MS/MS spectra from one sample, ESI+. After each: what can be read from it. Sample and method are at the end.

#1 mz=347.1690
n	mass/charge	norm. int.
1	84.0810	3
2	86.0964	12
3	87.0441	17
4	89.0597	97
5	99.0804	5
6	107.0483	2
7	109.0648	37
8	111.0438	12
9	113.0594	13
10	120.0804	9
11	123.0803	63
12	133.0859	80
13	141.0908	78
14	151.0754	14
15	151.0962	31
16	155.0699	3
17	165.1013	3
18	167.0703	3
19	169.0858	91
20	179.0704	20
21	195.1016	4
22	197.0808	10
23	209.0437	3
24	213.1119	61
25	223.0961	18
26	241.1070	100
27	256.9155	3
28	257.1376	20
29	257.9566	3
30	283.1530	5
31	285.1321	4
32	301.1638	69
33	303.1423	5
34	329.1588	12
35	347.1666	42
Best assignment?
Formula only (level 4): ion C16H27O8+; adduct uncertain. Retention 2.3 min.
Peaks:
  87.0441: C4H7O2+
  89.0597: C4H9O2+
  99.0804: C6H11O+
  109.0648: C7H9O+
  111.0438: C6H7O2+
  113.0594: C6H9O2+
  123.0803: C8H11O+
  133.0859: C6H13O3+
  141.0908: C8H13O2+
  151.0754: C9H11O2+
  151.0962: C6H15O4+
  169.0858: C9H13O3+
  179.0704: C10H11O3+
  195.1016: C11H15O3+
  197.0808: C10H13O4+
  213.1119: C11H17O4+
  241.1070: C12H17O5+
  257.1376: C13H21O5+ loss of C3H6O3
  283.1530: C15H23O5+ loss of CH2O2 + H2O
  301.1638: C15H25O6+ loss of CH2O2
  303.1423: C14H23O7+ loss of C2H4O
  329.1588: C16H25O7+ loss of H2O
  347.1666: C16H27O8+ (precursor)

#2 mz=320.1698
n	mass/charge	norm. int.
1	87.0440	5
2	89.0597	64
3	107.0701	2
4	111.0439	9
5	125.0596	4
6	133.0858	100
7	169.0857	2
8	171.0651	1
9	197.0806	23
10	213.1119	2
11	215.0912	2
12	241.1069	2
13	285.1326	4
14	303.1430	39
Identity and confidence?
Likely formula C14H22O7 ([M+NH4]+, ion C14H26NO7+). Estimated probability 0.97. Retention 2.3 min.
Peaks:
  87.0440: C4H7O2+
  89.0597: C4H9O2+
  111.0439: C6H7O2+
  133.0858: C6H13O3+
  303.1430: C14H23O7+ loss of NH3

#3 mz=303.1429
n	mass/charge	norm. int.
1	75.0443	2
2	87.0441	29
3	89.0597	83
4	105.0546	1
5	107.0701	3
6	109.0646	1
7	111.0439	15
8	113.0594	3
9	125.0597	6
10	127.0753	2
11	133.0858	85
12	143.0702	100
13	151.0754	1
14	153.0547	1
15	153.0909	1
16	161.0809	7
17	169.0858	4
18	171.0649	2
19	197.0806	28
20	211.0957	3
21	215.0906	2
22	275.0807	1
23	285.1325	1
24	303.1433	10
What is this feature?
Best ion formula, uncertain: C14H23O7+. Estimated probability 0.53. Possibly an in-source product of scan 2. Retention 2.4 min.
Peaks:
  87.0441: C4H7O2+
  89.0597: C4H9O2+
  111.0439: C6H7O2+
  125.0597: C7H9O2+
  133.0858: C6H13O3+
  143.0702: C7H11O3+
  161.0809: C7H13O4+
  197.0806: C10H13O4+
  303.1433: C14H23O7+ (precursor)

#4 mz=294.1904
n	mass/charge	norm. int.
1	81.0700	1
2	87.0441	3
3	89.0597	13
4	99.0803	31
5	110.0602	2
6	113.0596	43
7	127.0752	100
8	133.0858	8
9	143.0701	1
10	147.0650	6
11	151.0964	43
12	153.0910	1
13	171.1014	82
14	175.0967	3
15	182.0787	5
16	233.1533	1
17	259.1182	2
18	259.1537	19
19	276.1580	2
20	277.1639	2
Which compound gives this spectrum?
Likely formula C13H24O6 ([M+NH4]+, ion C13H28NO6+). Estimated probability 0.99. Retention 2.4 min.
Peaks:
  89.0597: C4H9O2+
  99.0803: C6H11O+
  113.0596: C6H9O2+
  127.0752: C7H11O2+
  133.0858: C6H13O3+
  147.0650: C6H11O4+
  151.0964: C6H15O4+
  259.1537: C13H23O5+ loss of H2O + NH3
Chance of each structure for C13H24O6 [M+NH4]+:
  CC(=O)CCCCC(=O)OCCOCCOCCO (in silico) (0.17)
  not listed (0.83)

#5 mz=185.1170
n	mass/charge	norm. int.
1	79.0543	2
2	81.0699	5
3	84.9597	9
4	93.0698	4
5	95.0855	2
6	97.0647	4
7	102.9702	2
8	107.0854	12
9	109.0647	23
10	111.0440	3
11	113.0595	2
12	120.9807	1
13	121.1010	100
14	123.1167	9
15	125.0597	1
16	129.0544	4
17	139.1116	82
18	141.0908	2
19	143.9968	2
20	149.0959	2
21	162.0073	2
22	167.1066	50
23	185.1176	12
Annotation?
The ion is C10H17O3+. Estimated probability 1.00. Retention 2.4 min.
Peaks:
  81.0699: C6H9+
  93.0698: C7H9+ loss of C3H8O3
  97.0647: C6H9O+ loss of C4H8O2
  107.0854: C8H11+ loss of C2H6O3
  109.0647: C7H9O+ loss of C3H8O2
  121.1010: C9H13+ loss of CH2O2 + H2O
  123.1167: C9H15+ loss of CH2O3
  139.1116: C9H15O+ loss of CH2O2
  167.1066: C10H15O2+ loss of H2O
  185.1176: C10H17O3+ (precursor)

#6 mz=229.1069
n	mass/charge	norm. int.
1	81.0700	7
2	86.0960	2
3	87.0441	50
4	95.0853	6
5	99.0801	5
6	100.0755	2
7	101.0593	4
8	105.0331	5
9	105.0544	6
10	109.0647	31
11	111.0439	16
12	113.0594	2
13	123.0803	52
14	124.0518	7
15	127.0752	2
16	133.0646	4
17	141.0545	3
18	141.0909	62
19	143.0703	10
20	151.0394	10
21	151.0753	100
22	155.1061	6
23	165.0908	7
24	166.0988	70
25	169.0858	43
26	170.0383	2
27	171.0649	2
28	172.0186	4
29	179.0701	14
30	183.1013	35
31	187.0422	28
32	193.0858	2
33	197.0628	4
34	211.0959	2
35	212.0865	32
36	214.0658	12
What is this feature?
Likely formula C11H16O5 ([M+H]+, ion C11H17O5+). Estimated probability 0.81. Retention 2.4 min.
Peaks:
  81.0700: C6H9+
  87.0441: C4H7O2+
  95.0853: C7H11+
  99.0801: C6H11O+
  105.0331: C7H5O+
  105.0544: C4H9O3+
  109.0647: C7H9O+
  111.0439: C6H7O2+
  123.0803: C8H11O+
  141.0909: C8H13O2+ loss of C3H4O3
  143.0703: C7H11O3+ loss of C4H6O2
  151.0394: C8H7O3+ loss of C3H10O2
  151.0753: C9H11O2+ loss of C2H6O3
  155.1061: C9H15O2+ loss of C2H2O3
  165.0908: C10H13O2+ loss of CH2O2 + H2O
  166.0988: C10H14O2+•
  169.0858: C9H13O3+ loss of C2H4O2
  179.0701: C10H11O3+ loss of CH6O2
  183.1013: C10H15O3+ loss of CH2O2

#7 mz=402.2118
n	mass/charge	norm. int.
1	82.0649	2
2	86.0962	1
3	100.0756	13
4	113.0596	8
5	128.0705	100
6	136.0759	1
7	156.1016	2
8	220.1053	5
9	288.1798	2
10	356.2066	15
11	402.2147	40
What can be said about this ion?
The ion is best explained as C19H32NO8+. Retention 2.4 min.
Peaks:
  113.0596: C6H9O2+
  356.2066: C18H30NO6+ loss of CH2O2
  402.2147: C19H32NO8+ (precursor)

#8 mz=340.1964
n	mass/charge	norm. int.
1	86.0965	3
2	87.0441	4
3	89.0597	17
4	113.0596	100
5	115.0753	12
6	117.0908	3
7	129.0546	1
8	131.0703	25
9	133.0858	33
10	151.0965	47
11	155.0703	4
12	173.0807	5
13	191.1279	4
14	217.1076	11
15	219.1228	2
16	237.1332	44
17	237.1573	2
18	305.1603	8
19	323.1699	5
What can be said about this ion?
Best ion formula, uncertain: C14H30NO8+. This ion alone may not settle the call. Estimated probability 0.80. Retention 2.4 min.
Peaks:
  89.0597: C4H9O2+
  113.0596: C6H9O2+
  115.0753: C6H11O2+
  131.0703: C6H11O3+
  133.0858: C6H13O3+
  151.0965: C6H15O4+
  173.0807: C8H13O4+
  191.1279: C9H19O4+
  237.1332: C10H21O6+
  305.1603: C14H25O7+ loss of H2O + NH3
  323.1699: C14H27O8+ loss of NH3

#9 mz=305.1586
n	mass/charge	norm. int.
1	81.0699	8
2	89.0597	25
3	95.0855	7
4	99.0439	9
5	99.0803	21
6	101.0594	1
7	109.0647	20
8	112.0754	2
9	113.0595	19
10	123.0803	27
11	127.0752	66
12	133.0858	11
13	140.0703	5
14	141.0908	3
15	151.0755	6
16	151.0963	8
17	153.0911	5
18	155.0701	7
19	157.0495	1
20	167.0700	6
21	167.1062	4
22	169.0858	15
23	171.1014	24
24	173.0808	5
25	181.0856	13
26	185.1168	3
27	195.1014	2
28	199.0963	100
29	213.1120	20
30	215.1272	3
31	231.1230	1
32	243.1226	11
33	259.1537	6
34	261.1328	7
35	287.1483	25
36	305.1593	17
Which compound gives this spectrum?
Best ion formula, uncertain: C14H25O7+. Estimated probability 0.82. Retention 2.5 min.
Peaks:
  81.0699: C6H9+
  89.0597: C4H9O2+
  95.0855: C7H11+
  99.0439: C5H7O2+
  99.0803: C6H11O+
  109.0647: C7H9O+
  113.0595: C6H9O2+
  123.0803: C8H11O+
  127.0752: C7H11O2+
  133.0858: C6H13O3+
  151.0755: C9H11O2+
  151.0963: C6H15O4+
  153.0911: C9H13O2+
  155.0701: C8H11O3+
  167.0700: C9H11O3+
  169.0858: C9H13O3+
  171.1014: C9H15O3+
  173.0808: C8H13O4+
  199.0963: C10H15O4+
  213.1120: C11H17O4+ loss of C3H8O3
  243.1226: C12H19O5+ loss of C2H6O2
  259.1537: C13H23O5+ loss of CH2O2
  261.1328: C12H21O6+ loss of C2H4O
  287.1483: C14H23O6+ loss of H2O
  305.1593: C14H25O7+ (precursor)

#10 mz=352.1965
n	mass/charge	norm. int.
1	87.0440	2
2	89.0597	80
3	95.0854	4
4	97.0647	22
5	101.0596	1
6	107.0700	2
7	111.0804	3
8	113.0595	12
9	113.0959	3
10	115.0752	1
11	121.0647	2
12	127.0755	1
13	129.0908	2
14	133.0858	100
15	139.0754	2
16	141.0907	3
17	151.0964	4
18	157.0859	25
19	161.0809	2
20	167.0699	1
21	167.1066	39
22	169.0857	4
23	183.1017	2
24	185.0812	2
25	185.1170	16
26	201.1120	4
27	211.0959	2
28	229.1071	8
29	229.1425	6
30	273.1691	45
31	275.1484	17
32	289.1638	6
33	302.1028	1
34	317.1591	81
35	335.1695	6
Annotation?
Best ion formula, uncertain: C15H30NO8+. Estimated probability 0.65. Retention 2.5 min.
Peaks:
  89.0597: C4H9O2+
  95.0854: C7H11+
  97.0647: C6H9O+
  113.0595: C6H9O2+
  133.0858: C6H13O3+
  151.0964: C6H15O4+
  157.0859: C8H13O3+
  167.1066: C10H15O2+
  169.0857: C9H13O3+
  185.1170: C10H17O3+
  201.1120: C10H17O4+
  229.1425: C12H21O4+
  273.1691: C14H25O5+ loss of CH5NO3
  275.1484: C13H23O6+ loss of C2H7NO2
  289.1638: C14H25O6+ loss of CH5NO2
  317.1591: C15H25O7+ loss of H2O + NH3
  335.1695: C15H27O8+ loss of NH3

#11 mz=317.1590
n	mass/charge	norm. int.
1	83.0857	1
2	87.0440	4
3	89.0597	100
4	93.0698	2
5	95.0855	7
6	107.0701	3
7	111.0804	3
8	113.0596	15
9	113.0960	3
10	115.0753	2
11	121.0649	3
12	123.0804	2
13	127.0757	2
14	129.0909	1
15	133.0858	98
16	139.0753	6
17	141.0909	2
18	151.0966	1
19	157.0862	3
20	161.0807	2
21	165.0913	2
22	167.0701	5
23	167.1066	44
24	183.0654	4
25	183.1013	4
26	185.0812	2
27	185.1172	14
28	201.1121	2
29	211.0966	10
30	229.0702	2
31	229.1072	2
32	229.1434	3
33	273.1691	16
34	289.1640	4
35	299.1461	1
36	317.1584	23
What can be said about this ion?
Best ion formula, uncertain: C15H25O7+. Estimated probability 0.79. Retention 2.5 min.
Peaks:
  89.0597: C4H9O2+
  95.0855: C7H11+
  113.0596: C6H9O2+
  133.0858: C6H13O3+
  139.0753: C8H11O2+
  167.0701: C9H11O3+
  167.1066: C10H15O2+
  183.0654: C9H11O4+
  185.1172: C10H17O3+
  211.0966: C11H15O4+
  273.1691: C14H25O5+ loss of CO2
  317.1584: C15H25O7+ (precursor)

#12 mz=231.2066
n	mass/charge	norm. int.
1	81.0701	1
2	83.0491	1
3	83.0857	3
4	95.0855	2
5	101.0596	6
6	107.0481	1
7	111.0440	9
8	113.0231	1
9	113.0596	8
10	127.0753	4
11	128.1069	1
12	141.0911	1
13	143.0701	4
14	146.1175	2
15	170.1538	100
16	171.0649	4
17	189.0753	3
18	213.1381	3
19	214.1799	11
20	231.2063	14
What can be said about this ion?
Likely formula C12H26N2O2 ([M+H]+, ion C12H27N2O2+). Estimated probability 0.83. Retention 2.5 min.
Peaks:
  101.0596: C5H9O2+
  111.0440: C6H7O2+
  113.0596: C6H9O2+
  170.1538: C10H20NO+ loss of C2H7NO
  214.1799: C12H24NO2+ loss of NH3
  231.2063: C12H27N2O2+ (precursor)

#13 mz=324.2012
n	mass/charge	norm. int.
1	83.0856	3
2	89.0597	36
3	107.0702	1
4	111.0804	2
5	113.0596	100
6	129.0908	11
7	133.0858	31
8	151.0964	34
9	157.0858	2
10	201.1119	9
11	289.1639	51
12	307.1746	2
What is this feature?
The ion is C14H30NO7+. This ion alone may not settle the call. Estimated probability 0.92. Retention 2.6 min.
Peaks:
  89.0597: C4H9O2+
  113.0596: C6H9O2+
  129.0908: C7H13O2+
  133.0858: C6H13O3+
  151.0964: C6H15O4+
  289.1639: C14H25O6+ loss of H2O + NH3

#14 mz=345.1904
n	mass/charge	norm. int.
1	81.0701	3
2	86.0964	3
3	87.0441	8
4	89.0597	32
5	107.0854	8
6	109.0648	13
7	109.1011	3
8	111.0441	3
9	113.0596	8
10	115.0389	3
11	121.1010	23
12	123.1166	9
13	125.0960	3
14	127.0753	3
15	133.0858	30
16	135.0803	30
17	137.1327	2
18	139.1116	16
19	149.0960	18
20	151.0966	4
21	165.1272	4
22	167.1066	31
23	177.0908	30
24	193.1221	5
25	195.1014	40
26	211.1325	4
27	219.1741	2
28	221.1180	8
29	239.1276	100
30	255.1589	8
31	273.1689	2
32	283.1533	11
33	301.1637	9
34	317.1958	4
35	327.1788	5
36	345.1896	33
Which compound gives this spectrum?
The ion is C17H29O7+. Estimated probability 0.97. Retention 2.6 min.
Peaks:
  87.0441: C4H7O2+
  89.0597: C4H9O2+
  107.0854: C8H11+
  109.0648: C7H9O+
  113.0596: C6H9O2+
  121.1010: C9H13+
  123.1166: C9H15+
  133.0858: C6H13O3+
  135.0803: C9H11O+
  139.1116: C9H15O+
  149.0960: C10H13O+
  165.1272: C11H17O+
  167.1066: C10H15O2+
  177.0908: C11H13O2+
  193.1221: C12H17O2+
  195.1014: C11H15O3+
  239.1276: C13H19O4+
  255.1589: C14H23O4+ loss of C3H6O3
  283.1533: C15H23O5+ loss of C2H6O2
  301.1637: C15H25O6+ loss of C2H4O
  317.1958: C16H29O6+ loss of CO
  327.1788: C17H27O6+ loss of H2O
  345.1896: C17H29O7+ (precursor)

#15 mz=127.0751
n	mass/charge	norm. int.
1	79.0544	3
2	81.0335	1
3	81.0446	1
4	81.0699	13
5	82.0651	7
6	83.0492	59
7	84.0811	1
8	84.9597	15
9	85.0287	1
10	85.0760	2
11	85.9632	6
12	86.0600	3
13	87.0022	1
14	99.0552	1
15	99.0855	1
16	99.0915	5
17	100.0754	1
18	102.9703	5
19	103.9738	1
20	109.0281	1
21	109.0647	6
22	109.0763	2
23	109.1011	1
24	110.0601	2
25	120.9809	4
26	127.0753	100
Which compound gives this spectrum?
The ion is C7H11O2+. Estimated probability 0.97. Retention 2.6 min.
Peaks:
  79.0544: C6H7+ loss of CH4O2
  81.0699: C6H9+ loss of CH2O2
  83.0492: C5H7O+ loss of C2H4O
  109.0647: C7H9O+ loss of H2O
  127.0753: C7H11O2+ (precursor)
Chance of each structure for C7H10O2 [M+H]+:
  ethenyl 3-methylbut-2-enoate, C=COC(=O)C=C(C)C (0.06)
  6-heptynoic acid, C#CCCCCC(=O)O (0.05)
  not listed (0.89)

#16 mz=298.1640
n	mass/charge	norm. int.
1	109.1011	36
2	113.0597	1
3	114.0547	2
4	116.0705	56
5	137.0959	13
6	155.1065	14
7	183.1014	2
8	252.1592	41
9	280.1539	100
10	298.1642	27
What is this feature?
Likely formula C15H23NO5 ([M+H]+, ion C15H24NO5+). Estimated probability 0.99. Retention 2.6 min.
Peaks:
  109.1011: C8H13+
  116.0705: C5H10NO2+
  137.0959: C9H13O+
  155.1065: C9H15O2+
  252.1592: C14H22NO3+ loss of CH2O2
  280.1539: C15H22NO4+ loss of H2O
  298.1642: C15H24NO5+ (precursor)
Chance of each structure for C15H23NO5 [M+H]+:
  CC1(C(=O)N2CCCC2C(=O)O)CCC(C(=O)O)C1(C)C (0.15)
  CC1(C(=O)O)CCC(C(=O)N2CCCC2C(=O)O)C1(C)C (in silico) (0.13)
  not listed (0.72)

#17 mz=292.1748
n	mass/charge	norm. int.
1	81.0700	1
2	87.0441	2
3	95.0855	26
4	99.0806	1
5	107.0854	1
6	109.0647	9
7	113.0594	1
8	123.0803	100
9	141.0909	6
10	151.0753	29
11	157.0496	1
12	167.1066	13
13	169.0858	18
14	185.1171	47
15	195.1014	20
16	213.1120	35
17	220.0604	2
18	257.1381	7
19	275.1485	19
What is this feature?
Likely formula C13H22O6 ([M+NH4]+, ion C13H26NO6+). Estimated probability 0.98. Retention 2.7 min.
Peaks:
  95.0855: C7H11+
  109.0647: C7H9O+
  123.0803: C8H11O+
  141.0909: C8H13O2+
  151.0753: C9H11O2+
  167.1066: C10H15O2+
  185.1171: C10H17O3+
  195.1014: C11H15O3+ loss of C2H11NO3
  213.1120: C11H17O4+ loss of C2H9NO2
  257.1381: C13H21O5+ loss of H2O + NH3
  275.1485: C13H23O6+ loss of NH3

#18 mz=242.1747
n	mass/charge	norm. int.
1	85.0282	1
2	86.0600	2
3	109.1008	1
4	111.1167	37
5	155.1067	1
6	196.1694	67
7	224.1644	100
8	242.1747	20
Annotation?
Likely formula C13H23NO3 ([M+H]+, ion C13H24NO3+). Class: Carboxylic acids and derivatives. Estimated probability 0.99. Retention 2.7 min.
Peaks:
  111.1167: C8H15+
  196.1694: C12H22NO+ loss of CH2O2
  224.1644: C13H22NO2+ loss of H2O
  242.1747: C13H24NO3+ (precursor)
Chance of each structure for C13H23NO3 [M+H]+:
  CC(C)NC(=O)C1CCC(C)(C(=O)O)C1(C)C (0.24)
  CCCNC(=O)C1CCC(C)(C(=O)O)C1(C)C (0.23)
  not listed (0.53)

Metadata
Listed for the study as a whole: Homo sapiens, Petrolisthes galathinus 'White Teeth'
Mass spectrometer: Q Exactive
This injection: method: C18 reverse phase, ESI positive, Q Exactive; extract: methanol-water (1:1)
Title: phase2 1000 teeth
